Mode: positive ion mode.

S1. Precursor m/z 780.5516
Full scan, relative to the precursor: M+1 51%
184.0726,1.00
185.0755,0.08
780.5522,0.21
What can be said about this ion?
C44H79NO8P+; most likely C44H78NO8P as [M+H]+. No structure assigned. Likely class: Glycerophospholipids. (p = 0.99). tR 3.9 min. CE 20.

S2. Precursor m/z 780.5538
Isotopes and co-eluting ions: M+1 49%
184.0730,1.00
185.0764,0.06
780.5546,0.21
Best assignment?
C44H79NO8P+; most likely C44H78NO8P as [M+H]+. No structure assigned. (p = 0.99). tR 3.7 min. CE 20.

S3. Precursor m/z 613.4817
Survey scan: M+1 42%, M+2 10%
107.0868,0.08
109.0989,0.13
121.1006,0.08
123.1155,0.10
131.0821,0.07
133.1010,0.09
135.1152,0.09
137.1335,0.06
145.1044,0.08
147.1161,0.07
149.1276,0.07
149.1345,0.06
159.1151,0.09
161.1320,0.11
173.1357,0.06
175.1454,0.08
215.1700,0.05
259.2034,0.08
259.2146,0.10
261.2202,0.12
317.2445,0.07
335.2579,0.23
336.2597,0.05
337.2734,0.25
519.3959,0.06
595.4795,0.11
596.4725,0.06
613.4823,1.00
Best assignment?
C39H65O5+; most likely C39H64O5 as [M+H]+. No structure assigned. Likely class: Glycerolipids. (p = 0.93). tR 3.8 min. CE 20.

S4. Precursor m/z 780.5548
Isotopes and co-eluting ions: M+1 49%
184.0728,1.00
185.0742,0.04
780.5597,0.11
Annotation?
C44H79NO8P+; most likely C44H78NO8P as [M+H]+. No structure assigned. Likely class: Glycerophospholipids. (p = 0.96). tR 3.9 min. CE 20.

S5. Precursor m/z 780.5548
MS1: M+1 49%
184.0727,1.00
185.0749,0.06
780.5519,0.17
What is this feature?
C44H79NO8P+; most likely C44H78NO8P as [M+H]+. No structure assigned. (p = 0.96). tR 3.9 min. CE 20.

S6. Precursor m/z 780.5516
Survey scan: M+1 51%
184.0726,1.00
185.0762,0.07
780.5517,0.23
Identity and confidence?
C44H79NO8P+; most likely C44H78NO8P as [M+H]+. No structure assigned. (p = 0.99). tR 3.9 min. CE 20.

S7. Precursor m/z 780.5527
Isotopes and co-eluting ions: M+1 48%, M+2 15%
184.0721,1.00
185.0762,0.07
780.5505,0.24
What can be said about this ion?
C44H79NO8P+; most likely C44H78NO8P as [M+H]+. No structure assigned. Likely class: Glycerophospholipids. (p = 0.99). tR 3.9 min. CE 20.

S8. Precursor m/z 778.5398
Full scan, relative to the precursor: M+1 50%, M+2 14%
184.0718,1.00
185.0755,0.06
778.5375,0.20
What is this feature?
C44H77NO8P+; most likely C44H76NO8P as [M+H]+. No structure assigned. Likely class: Glycerophospholipids. (p = 0.96). tR 3.7 min. CE 20.

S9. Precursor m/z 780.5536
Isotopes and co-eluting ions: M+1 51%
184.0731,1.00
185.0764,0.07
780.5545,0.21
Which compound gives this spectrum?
C44H79NO8P+; most likely C44H78NO8P as [M+H]+. No structure assigned. (p = 0.99). tR 3.8 min. CE 20.

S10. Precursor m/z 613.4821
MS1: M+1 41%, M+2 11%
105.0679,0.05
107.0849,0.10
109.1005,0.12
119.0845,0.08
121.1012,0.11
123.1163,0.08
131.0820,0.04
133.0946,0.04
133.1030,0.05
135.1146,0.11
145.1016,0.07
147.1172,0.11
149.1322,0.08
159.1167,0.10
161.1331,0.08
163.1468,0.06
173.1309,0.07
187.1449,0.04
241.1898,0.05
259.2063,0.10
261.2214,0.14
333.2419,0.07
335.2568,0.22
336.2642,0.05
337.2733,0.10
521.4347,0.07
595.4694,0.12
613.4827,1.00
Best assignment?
C39H65O5+; most likely C39H64O5 as [M+H]+. No structure assigned. (p = 0.93). tR 3.8 min. CE 20.

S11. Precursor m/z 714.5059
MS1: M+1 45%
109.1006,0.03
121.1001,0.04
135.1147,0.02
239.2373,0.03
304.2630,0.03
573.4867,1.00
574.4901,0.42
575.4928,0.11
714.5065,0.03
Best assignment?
[M+H]+ of PE 34:3, C39H72NO8P (rule-based lipid annotation). tR 3.9 min. CE 20.

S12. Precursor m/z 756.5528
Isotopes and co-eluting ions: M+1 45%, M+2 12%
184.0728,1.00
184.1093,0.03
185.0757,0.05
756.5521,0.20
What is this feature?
phosphatidylcholine; PC 34:3; C42H78NO8P; [M+H]+. Sum composition; the individual chains are not resolved. tR 3.9 min. CE 20.

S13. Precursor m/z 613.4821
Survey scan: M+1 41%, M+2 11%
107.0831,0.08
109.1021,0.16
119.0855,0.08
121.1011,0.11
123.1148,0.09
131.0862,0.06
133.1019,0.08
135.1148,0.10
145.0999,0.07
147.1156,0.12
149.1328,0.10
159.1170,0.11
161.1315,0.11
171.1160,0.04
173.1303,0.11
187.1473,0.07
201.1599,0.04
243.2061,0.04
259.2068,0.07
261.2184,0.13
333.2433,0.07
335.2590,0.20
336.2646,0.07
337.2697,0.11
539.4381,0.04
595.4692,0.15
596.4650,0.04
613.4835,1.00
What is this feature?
Peaks explained: 335.2590 C21H35O3+, 109.1021 C8H13+. C39H65O5+; most likely C39H64O5 as [M+H]+. No structure assigned. (p = 0.93). tR 3.8 min. CE 20.

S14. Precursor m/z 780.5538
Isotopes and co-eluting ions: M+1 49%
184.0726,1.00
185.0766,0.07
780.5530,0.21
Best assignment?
C44H79NO8P+; most likely C44H78NO8P as [M+H]+. No structure assigned. (p = 0.96). tR 3.8 min. CE 20.

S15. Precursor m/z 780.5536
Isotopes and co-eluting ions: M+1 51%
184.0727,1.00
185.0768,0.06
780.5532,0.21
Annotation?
C44H79NO8P+; most likely C44H78NO8P as [M+H]+. No structure assigned. (p = 1.00). tR 3.8 min. CE 20.

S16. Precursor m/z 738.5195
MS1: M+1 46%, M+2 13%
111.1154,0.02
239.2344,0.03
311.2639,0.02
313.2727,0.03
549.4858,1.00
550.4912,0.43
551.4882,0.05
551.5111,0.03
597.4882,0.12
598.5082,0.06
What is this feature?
No annotation. tR 3.9 min. CE 20.

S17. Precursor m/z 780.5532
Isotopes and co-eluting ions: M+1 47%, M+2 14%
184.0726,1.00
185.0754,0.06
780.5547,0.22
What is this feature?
C44H79NO8P+; most likely C44H78NO8P as [M+H]+. No structure assigned. Likely class: Glycerophospholipids. (p = 0.99). tR 3.8 min. CE 20.

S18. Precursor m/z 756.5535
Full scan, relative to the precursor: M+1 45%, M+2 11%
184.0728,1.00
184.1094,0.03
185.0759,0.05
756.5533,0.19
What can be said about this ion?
[M+H]+ of PC 34:3, C42H78NO8P (rule-based lipid annotation). tR 3.9 min. CE 20.

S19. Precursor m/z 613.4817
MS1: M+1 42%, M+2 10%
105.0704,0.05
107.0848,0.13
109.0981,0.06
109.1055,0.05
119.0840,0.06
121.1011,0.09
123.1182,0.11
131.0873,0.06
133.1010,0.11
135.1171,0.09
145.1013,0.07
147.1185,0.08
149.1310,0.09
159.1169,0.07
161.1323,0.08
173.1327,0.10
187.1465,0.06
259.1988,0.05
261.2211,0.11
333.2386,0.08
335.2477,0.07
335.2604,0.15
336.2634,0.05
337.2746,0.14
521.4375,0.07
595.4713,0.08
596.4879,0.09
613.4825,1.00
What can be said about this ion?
C39H65O5+; most likely C39H64O5 as [M+H]+. No structure assigned. (p = 0.94). tR 3.8 min. CE 20.

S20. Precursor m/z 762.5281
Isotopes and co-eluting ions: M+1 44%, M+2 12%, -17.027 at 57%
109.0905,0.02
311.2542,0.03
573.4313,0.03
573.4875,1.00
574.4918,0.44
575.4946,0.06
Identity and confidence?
Ion formula C40H77NO10P+; adduct and structure open. (p = 0.98). tR 3.7 min. CE 20.

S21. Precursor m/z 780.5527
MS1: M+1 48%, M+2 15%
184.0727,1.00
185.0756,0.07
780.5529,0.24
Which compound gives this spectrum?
C44H79NO8P+; most likely C44H78NO8P as [M+H]+. No structure assigned. (p = 0.99). tR 3.8 min. CE 20.

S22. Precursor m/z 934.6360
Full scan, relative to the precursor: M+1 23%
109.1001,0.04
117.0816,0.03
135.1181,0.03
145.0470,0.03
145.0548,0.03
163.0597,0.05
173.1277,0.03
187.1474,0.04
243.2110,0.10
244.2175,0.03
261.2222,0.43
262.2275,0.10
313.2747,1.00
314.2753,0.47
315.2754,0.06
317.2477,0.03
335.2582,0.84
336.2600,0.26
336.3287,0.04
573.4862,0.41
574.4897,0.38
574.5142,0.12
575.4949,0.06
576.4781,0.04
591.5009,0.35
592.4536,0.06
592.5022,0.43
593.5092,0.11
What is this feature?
No annotation. tR 3.9 min. CE 20.

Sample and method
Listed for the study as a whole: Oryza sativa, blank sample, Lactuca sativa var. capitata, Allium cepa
Acquired on: Waters Xevo G2 Q-Tof
Sample metadata: growth med: soil (promix and vermiculite); cultivar: Tsurunashiyakko; organism: Cucurbita maxima; tissue: leaf, stem
Dataset: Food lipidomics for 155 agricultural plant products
